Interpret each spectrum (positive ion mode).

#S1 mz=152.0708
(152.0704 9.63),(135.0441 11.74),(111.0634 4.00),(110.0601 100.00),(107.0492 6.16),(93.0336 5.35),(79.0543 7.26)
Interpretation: Composition C8H10NO2+; not identified further. Retention 2.3 min.
Peak assignments: 79.0543 C6H7+ (C2H3NO2 lost) | 93.0336 C6H5O+ (C2H5NO lost) | 107.0492 C7H7O+ (CH3NO lost) | 110.0601 C6H8NO+ (C2H2O lost) | 135.0441 C8H7O2+ (NH3 lost) | 152.0704 precursor

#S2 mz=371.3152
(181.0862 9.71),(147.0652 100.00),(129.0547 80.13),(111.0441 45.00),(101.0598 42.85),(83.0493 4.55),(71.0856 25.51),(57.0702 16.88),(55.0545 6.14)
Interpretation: Level 2: Di(2-ethylhexyl) adipate | C22H42O4 | [M+H]+ | CCCCC(CC)COC(=O)CCCCC(=O)OCC(CC)CCCC. Retention 2.5 min.
Peak assignments: 55.0545 C4H7+ | 57.0702 C4H9+ | 71.0856 C5H11+ | 101.0598 C5H9O2+ | 111.0441 C6H7O2+ | 129.0547 C6H9O3+ | 147.0652 C6H11O4+

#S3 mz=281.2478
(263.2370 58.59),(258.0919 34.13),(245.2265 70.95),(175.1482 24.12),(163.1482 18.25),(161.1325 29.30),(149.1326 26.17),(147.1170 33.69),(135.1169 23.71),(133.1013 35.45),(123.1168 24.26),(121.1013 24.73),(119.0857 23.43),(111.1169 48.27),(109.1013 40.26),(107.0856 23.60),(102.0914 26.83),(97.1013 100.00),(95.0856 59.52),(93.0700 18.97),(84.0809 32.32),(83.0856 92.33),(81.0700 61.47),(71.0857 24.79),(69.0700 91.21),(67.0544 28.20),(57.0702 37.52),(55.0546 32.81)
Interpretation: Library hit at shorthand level: FA 18:2 | C18H32O2 | [M+H]+. The chain is known only by its carbons and double bonds. Retention 2.3 min.
Peak assignments: 57.0702 C4H9+ | 67.0544 C5H7+ | 69.0700 C5H9+ | 71.0857 C5H11+ | 81.0700 C6H9+ | 83.0856 C6H11+ | 93.0700 C7H9+ | 95.0856 C7H11+ | 97.1013 C7H13+ | 107.0856 C8H11+ | 109.1013 C8H13+ | 111.1169 C8H15+ | 119.0857 C9H11+ | 121.1013 C9H13+ | 123.1168 C9H15+ | 133.1013 C10H13+ | 135.1169 C10H15+ | 147.1170 C11H15+ | 149.1326 C11H17+ | 163.1482 C12H19+ | 245.2265 C18H29+ (2 H2O lost) | 263.2370 C18H31O+ (H2O lost)

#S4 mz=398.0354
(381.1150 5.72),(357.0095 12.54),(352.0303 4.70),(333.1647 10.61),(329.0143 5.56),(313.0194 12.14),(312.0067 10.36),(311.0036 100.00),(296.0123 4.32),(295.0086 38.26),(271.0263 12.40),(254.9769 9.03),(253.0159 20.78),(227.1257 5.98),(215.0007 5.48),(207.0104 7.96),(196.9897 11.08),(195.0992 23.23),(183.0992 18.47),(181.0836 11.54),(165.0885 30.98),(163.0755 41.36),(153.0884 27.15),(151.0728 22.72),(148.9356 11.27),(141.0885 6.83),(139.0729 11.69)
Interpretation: No annotation. Retention 2.4 min.

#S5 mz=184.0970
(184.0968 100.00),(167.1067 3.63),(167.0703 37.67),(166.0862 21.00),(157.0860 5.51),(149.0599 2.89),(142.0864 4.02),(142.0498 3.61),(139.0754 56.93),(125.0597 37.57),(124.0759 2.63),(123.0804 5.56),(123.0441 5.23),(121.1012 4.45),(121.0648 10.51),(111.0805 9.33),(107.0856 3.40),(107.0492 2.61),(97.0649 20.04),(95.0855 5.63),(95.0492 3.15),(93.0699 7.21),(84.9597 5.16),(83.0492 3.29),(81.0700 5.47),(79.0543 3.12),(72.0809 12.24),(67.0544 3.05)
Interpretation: Composition C9H14NO3+; not identified further. Retention 2.4 min.
Peak assignments: 67.0544 C5H7+ | 72.0809 C4H10N+ | 79.0543 C6H7+ | 81.0700 C6H9+ | 83.0492 C5H7O+ | 93.0699 C7H9+ (C2H5NO3 lost) | 95.0492 C6H7O+ (C3H7NO2 lost) | 95.0855 C7H11+ (C2H3NO3 lost) | 97.0649 C6H9O+ (C3H5NO2 lost) | 107.0492 C7H7O+ (C2H7NO2 lost) | 107.0856 C8H11+ (CH3NO3 lost) | 111.0805 C7H11O+ (C2H3NO2 lost) | 121.0648 C8H9O+ (CH5NO2 lost) | 123.0441 C7H7O2+ (C2H7NO lost) | 123.0804 C8H11O+ (CH3NO2 lost) | 124.0759 C7H10NO+ (C2H4O2 lost) | 125.0597 C7H9O2+ (C2H5NO lost) | 139.0754 C8H11O2+ (CH3NO lost) | 142.0498 C6H8NO3+ (C3H6 lost) | 142.0864 C7H12NO2+ (C2H2O lost) | 149.0599 C9H9O2+ (H2O + NH3 lost) | 157.0860 C8H13O3+ (HCN lost) | 166.0862 C9H12NO2+ (H2O lost) | 167.0703 C9H11O3+ (NH3 lost) | 184.0968 precursor

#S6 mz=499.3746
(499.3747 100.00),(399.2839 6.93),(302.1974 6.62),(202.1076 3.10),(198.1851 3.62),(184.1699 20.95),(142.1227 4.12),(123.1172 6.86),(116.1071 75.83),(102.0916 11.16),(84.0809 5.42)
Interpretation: Ion C27H51N2O6+, likely [M+H]+ of C27H50N2O6; structure open. Retention 2.3 min.
Peak assignments: 84.0809 C5H10N+ | 102.0916 C5H12NO+ | 116.1071 C6H14NO+ | 123.1172 C9H15+ | 142.1227 C8H16NO+ | 184.1699 C11H22NO+ | 198.1851 C12H24NO+ | 202.1076 C9H16NO4+ | 302.1974 C15H28NO5+ | 499.3747 precursor

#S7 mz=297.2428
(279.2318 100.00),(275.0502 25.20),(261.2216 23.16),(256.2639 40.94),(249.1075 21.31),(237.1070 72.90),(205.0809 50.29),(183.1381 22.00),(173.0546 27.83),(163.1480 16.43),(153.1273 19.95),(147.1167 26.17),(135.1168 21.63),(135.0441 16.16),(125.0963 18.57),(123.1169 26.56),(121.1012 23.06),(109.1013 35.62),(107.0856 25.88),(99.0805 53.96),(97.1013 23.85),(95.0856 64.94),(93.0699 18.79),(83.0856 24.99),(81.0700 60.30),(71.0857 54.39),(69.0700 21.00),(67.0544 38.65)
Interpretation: Composition C18H33O3+; not identified further. Retention 2.4 min.
Peak assignments: 67.0544 C5H7+ | 69.0700 C5H9+ | 71.0857 C5H11+ | 81.0700 C6H9+ | 83.0856 C6H11+ | 93.0699 C7H9+ | 95.0856 C7H11+ | 97.1013 C7H13+ | 99.0805 C6H11O+ | 107.0856 C8H11+ | 109.1013 C8H13+ | 121.1012 C9H13+ | 123.1169 C9H15+ | 125.0963 C8H13O+ | 135.1168 C10H15+ | 147.1167 C11H15+ | 153.1273 C10H17O+ | 163.1480 C12H19+ | 183.1381 C11H19O2+ | 261.2216 C18H29O+ (2 H2O lost) | 279.2318 C18H31O2+ (H2O lost)

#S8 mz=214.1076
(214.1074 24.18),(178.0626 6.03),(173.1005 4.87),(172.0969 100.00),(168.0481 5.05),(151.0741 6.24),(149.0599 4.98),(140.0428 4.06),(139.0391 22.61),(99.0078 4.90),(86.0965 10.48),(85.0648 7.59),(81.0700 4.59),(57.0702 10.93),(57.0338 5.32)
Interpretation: Composition C10H16NO4+; not identified further. Retention 2.4 min.
Peak assignments: 57.0338 C3H5O+ | 57.0702 C4H9+ | 81.0700 C6H9+ | 85.0648 C5H9O+ | 86.0965 C5H12N+ | 99.0078 C4H3O3+ | 139.0391 C7H7O3+ (C3H9NO lost) | 149.0599 C9H9O2+ (CH7NO2 lost) | 172.0969 C8H14NO3+ (C2H2O lost) | 214.1074 precursor

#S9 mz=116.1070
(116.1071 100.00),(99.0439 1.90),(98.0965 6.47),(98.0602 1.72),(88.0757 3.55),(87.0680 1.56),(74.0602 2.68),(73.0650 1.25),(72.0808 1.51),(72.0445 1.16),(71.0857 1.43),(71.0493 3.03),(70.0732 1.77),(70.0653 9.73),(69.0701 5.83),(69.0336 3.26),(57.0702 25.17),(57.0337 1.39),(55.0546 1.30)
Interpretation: Composition C6H14NO+; not identified further. Retention 2.4 min.
Peak assignments: 55.0546 C4H7+ (C2H7NO lost) | 57.0337 C3H5O+ (C3H9N lost) | 57.0702 C4H9+ (C2H5NO lost) | 69.0701 C5H9+ (CH5NO lost) | 70.0653 C4H8N+ (C2H6O lost) | 71.0493 C4H7O+ (C2H7N lost) | 71.0857 C5H11+ (CH3NO lost) | 72.0445 C3H6NO+ (C3H8 lost) | 72.0808 C4H10N+ (C2H4O lost) | 73.0650 C4H9O+ (C2H5N lost) | 74.0602 C3H8NO+ (C3H6 lost) | 88.0757 C4H10NO+ (C2H4 lost) | 98.0965 C6H12N+ (H2O lost) | 116.1071 precursor

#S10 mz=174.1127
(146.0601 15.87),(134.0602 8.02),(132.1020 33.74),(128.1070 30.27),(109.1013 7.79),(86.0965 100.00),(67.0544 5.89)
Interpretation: Putatively N-acetyl-l-leucine (C8H15NO3, [M+H]+): CC(=O)NC(CC(C)C)C(=O)O No standard was run, so an isomer is possible. Retention 2.5 min.
Peak assignments: 86.0965 C5H12N+ (C3H4O3 lost) | 128.1070 C7H14NO+ (CH2O2 lost) | 132.1020 C6H14NO2+ (C2H2O lost)

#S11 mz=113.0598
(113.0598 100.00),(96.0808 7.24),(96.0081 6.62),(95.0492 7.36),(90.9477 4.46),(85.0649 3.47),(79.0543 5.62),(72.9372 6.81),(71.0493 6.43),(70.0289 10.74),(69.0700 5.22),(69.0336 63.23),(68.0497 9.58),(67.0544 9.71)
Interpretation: Composition C6H9O2+; not identified further. Retention 2.5 min.
Peak assignments: 67.0544 C5H7+ (CH2O2 lost) | 69.0336 C4H5O+ (C2H4O lost) | 69.0700 C5H9+ (CO2 lost) | 71.0493 C4H7O+ (C2H2O lost) | 85.0649 C5H9O+ (CO lost) | 95.0492 C6H7O+ (H2O lost) | 113.0598 precursor
Chance of each structure for C6H10O3 [M+H-H2O]+: (Hydroxyethyl)methacrylate, C=C(C)C(=O)OCCO (0.14) | not listed (0.86)

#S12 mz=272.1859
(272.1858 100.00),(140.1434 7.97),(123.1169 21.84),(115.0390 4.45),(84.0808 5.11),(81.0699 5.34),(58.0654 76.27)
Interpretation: Composition C14H26NO4+; not identified further. Retention 2.4 min.
Peak assignments: 58.0654 C3H8N+ | 81.0699 C6H9+ | 84.0808 C5H10N+ | 115.0390 C5H7O3+ | 123.1169 C9H15+ | 140.1434 C9H18N+ | 272.1858 precursor

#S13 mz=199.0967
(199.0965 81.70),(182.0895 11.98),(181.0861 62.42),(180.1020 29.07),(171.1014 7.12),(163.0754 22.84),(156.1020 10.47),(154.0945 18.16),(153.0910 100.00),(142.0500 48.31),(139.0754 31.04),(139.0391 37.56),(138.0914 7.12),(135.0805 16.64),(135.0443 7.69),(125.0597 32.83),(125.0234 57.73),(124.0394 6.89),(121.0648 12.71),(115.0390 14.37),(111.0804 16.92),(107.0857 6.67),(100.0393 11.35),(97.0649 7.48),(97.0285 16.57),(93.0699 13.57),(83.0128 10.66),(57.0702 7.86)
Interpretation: Composition C10H15O4+; not identified further. Retention 2.4 min.
Peak assignments: 57.0702 C4H9+ | 83.0128 C4H3O2+ | 93.0699 C7H9+ | 97.0285 C5H5O2+ | 97.0649 C6H9O+ | 107.0857 C8H11+ (C2H4O4 lost) | 111.0804 C7H11O+ (C3H4O3 lost) | 115.0390 C5H7O3+ (C5H8O lost) | 121.0648 C8H9O+ (C2H6O3 lost) | 125.0234 C6H5O3+ (C4H10O lost) | 125.0597 C7H9O2+ (C3H6O2 lost) | 135.0443 C8H7O2+ (C2H8O2 lost) | 135.0805 C9H11O+ (CH2O2 + H2O lost) | 139.0391 C7H7O3+ (C3H8O lost) | 139.0754 C8H11O2+ (C2H4O2 lost) | 153.0910 C9H13O2+ (CH2O2 lost) | 163.0754 C10H11O2+ (2 H2O lost) | 171.1014 C9H15O3+ (CO lost) | 181.0861 C10H13O3+ (H2O lost) | 199.0965 precursor

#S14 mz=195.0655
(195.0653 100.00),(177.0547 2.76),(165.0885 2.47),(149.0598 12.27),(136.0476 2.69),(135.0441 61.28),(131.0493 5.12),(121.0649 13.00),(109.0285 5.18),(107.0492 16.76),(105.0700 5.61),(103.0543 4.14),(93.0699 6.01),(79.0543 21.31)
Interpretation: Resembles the [M+H]+ spectrum of 7,8-dihydroxy-3,5,7-trimethyl-8H-isochromen-6-one (CC1=CC2=C(C)C(=O)C(C)(O)C(O)C2=CO1, m/z 223.0965); the precursor differs by -C2H4. 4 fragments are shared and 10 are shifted. Formula C10H10O4, [M+H]+. Treat the relationship as a lead only. Retention 2.4 min.
Peak assignments: 79.0543 C6H7+ | 93.0699 C7H9+ | 103.0543 C8H7+ (C2H4O4 lost) | 105.0700 C8H9+ (C2H2O4 lost) | 107.0492 C7H7O+ (C3H4O3 lost) | 121.0649 C8H9O+ (C2H2O3 lost) | 131.0493 C9H7O+ (CH2O2 + H2O lost) | 135.0441 C8H7O2+ (C2H4O2 lost) | 149.0598 C9H9O2+ (CH2O2 lost) | 195.0653 precursor

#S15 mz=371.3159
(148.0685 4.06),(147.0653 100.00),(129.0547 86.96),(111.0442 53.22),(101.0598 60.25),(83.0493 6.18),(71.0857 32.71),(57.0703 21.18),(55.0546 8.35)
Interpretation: Neutral formula C22H42O4 ([M+H]+); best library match Di(2-ethylhexyl) adipate, SMILES CCCCC(CC)COC(=O)CCCCC(=O)OCC(CC)CCCC. Retention 2.3 min.
Peak assignments: 55.0546 C4H7+ | 57.0703 C4H9+ | 71.0857 C5H11+ | 83.0493 C5H7O+ | 101.0598 C5H9O2+ | 111.0442 C6H7O2+ | 129.0547 C6H9O3+ | 147.0653 C6H11O4+

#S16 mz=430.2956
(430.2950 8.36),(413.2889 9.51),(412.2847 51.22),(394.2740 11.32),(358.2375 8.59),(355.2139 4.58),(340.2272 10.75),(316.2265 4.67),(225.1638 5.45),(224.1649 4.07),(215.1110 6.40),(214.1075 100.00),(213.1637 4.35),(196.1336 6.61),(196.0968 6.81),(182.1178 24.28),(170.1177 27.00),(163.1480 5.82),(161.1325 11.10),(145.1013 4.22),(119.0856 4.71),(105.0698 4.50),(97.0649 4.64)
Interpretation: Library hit: CCC(C)c1c(O)c(C(=O)C2C3C(C)CC(C)CC3C=CC2C2(C)OC2C)c(O)n1C; C26H39NO4; [M+H]+. Retention 2.3 min.
Peak assignments: 97.0649 C6H9O+ | 105.0698 C8H9+ | 119.0856 C9H11+ | 145.1013 C11H13+ | 161.1325 C12H17+ | 163.1480 C12H19+ | 170.1177 C9H16NO2+ | 182.1178 C10H16NO2+ | 196.0968 C10H14NO3+ | 196.1336 C11H18NO2+ | 213.1637 C16H21+ | 214.1075 C10H16NO4+ | 224.1649 C13H22NO2+ | 225.1638 C17H21+ | 316.2265 C20H30NO2+ | 340.2272 C22H30NO2+ (C4H10O2 lost) | 358.2375 C22H32NO3+ (C4H8O lost) | 394.2740 C26H36NO2+ (2 H2O lost) | 412.2847 C26H38NO3+ (H2O lost) | 430.2950 precursor

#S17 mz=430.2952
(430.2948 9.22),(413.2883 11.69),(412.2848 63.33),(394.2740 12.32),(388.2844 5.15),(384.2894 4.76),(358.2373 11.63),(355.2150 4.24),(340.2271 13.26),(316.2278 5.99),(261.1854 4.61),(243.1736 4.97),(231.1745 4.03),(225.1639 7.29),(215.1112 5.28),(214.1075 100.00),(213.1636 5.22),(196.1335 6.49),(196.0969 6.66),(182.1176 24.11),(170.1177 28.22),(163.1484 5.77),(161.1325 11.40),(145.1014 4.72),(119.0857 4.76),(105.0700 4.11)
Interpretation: Level 2: C26H39NO4 | [M+H]+ | CCC(C)c1c(O)c(C(=O)C2C3C(C)CC(C)CC3C=CC2C2(C)OC2C)c(O)n1C. Retention 2.4 min.
Peak assignments: 105.0700 C8H9+ | 119.0857 C9H11+ | 145.1014 C11H13+ | 161.1325 C12H17+ | 163.1484 C12H19+ | 170.1177 C9H16NO2+ | 182.1176 C10H16NO2+ | 196.0969 C10H14NO3+ | 196.1335 C11H18NO2+ | 213.1636 C16H21+ | 214.1075 C10H16NO4+ | 225.1639 C17H21+ | 231.1745 C16H23O+ | 243.1736 C17H23O+ | 261.1854 C17H25O2+ | 316.2278 C20H30NO2+ | 340.2271 C22H30NO2+ (C4H10O2 lost) | 358.2373 C22H32NO3+ (C4H8O lost) | 384.2894 C25H38NO2+ (CH2O2 lost) | 388.2844 C24H38NO3+ (C2H2O lost) | 394.2740 C26H36NO2+ (2 H2O lost) | 412.2848 C26H38NO3+ (H2O lost) | 430.2948 precursor

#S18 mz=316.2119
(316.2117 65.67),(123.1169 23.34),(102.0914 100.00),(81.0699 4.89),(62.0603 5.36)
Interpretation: Ion C16H30NO5+, likely [M+H]+ of C16H29NO5; structure open. Retention 2.3 min.
Peak assignments: 62.0603 C2H8NO+ | 81.0699 C6H9+ | 102.0914 C5H12NO+ | 123.1169 C9H15+ | 316.2117 precursor
Chance of each structure for C16H29NO5 [M+H]+: COC(=O)CCC(=O)OCCN1C(C)(C)CC(O)CC1(C)C (0.11) | CC1(C)CC(OC(=O)CCCC(=O)O)CC(C)(C)N1CCO (in silico) (0.03) | COC(=O)CCC(=O)OC1CC(C)(C)N(CCO)C(C)(C)C1 (in silico) (0.03) | not listed (0.83)

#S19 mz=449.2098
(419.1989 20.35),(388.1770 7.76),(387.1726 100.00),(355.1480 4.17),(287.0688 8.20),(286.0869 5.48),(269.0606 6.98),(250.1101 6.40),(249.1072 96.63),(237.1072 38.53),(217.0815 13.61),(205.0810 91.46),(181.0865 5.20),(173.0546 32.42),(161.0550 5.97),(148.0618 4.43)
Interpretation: No confident match or formula. Retention 2.4 min.

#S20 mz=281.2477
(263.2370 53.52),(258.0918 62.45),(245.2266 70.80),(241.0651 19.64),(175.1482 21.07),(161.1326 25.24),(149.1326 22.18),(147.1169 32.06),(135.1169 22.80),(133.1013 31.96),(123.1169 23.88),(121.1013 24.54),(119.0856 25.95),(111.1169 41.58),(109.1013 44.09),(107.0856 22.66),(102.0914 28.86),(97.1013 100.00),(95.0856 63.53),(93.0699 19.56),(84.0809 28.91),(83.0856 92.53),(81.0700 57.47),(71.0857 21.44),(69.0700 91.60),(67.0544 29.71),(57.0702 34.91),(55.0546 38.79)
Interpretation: Lipid FA 18:2 (C18H32O2, [M+H]+), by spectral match. Retention 2.5 min.
Peak assignments: 57.0702 C4H9+ | 67.0544 C5H7+ | 69.0700 C5H9+ | 71.0857 C5H11+ | 81.0700 C6H9+ | 83.0856 C6H11+ | 93.0699 C7H9+ | 95.0856 C7H11+ | 97.1013 C7H13+ | 107.0856 C8H11+ | 109.1013 C8H13+ | 111.1169 C8H15+ | 119.0856 C9H11+ | 121.1013 C9H13+ | 123.1169 C9H15+ | 133.1013 C10H13+ | 135.1169 C10H15+ | 147.1169 C11H15+ | 149.1326 C11H17+ | 245.2266 C18H29+ (2 H2O lost) | 263.2370 C18H31O+ (H2O lost)

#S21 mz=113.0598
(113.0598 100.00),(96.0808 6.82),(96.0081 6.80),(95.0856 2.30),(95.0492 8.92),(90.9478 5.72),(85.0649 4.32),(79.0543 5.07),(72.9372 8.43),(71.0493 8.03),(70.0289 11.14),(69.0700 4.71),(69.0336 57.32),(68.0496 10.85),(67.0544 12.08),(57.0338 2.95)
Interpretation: Composition C6H9O2+; not identified further. Retention 2.3 min.
Peak assignments: 57.0338 C3H5O+ (C3H4O lost) | 67.0544 C5H7+ (CH2O2 lost) | 69.0336 C4H5O+ (C2H4O lost) | 69.0700 C5H9+ (CO2 lost) | 71.0493 C4H7O+ (C2H2O lost) | 85.0649 C5H9O+ (CO lost) | 95.0492 C6H7O+ (H2O lost) | 113.0598 precursor
Chance of each structure for C6H10O3 [M+H-H2O]+: (Hydroxyethyl)methacrylate, C=C(C)C(=O)OCCO (0.14) | not listed (0.86)

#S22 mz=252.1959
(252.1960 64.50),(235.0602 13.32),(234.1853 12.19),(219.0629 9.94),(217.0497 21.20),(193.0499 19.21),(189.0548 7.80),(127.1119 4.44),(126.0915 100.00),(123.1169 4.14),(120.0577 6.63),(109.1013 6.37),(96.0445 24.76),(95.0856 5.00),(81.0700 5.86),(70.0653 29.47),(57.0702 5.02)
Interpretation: Composition C15H26NO2+; not identified further. Retention 2.3 min.
Peak assignments: 57.0702 C4H9+ | 70.0653 C4H8N+ | 81.0700 C6H9+ | 95.0856 C7H11+ | 96.0445 C5H6NO+ | 109.1013 C8H13+ | 123.1169 C9H15+ | 126.0915 C7H12NO+ | 127.1119 C8H15O+ | 234.1853 C15H24NO+ (H2O lost) | 252.1960 precursor

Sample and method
Species: Alternaria
Mass spectrometer: Q Exactive
Study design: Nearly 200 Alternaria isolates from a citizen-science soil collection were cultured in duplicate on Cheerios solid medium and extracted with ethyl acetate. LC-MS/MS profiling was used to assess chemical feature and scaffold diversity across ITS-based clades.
Extract: ethyl acetate
Method: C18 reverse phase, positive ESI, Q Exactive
Material: fungal culture extract
Time: 3 weeks
Study: Chemical and Genetic Fungal Diversity
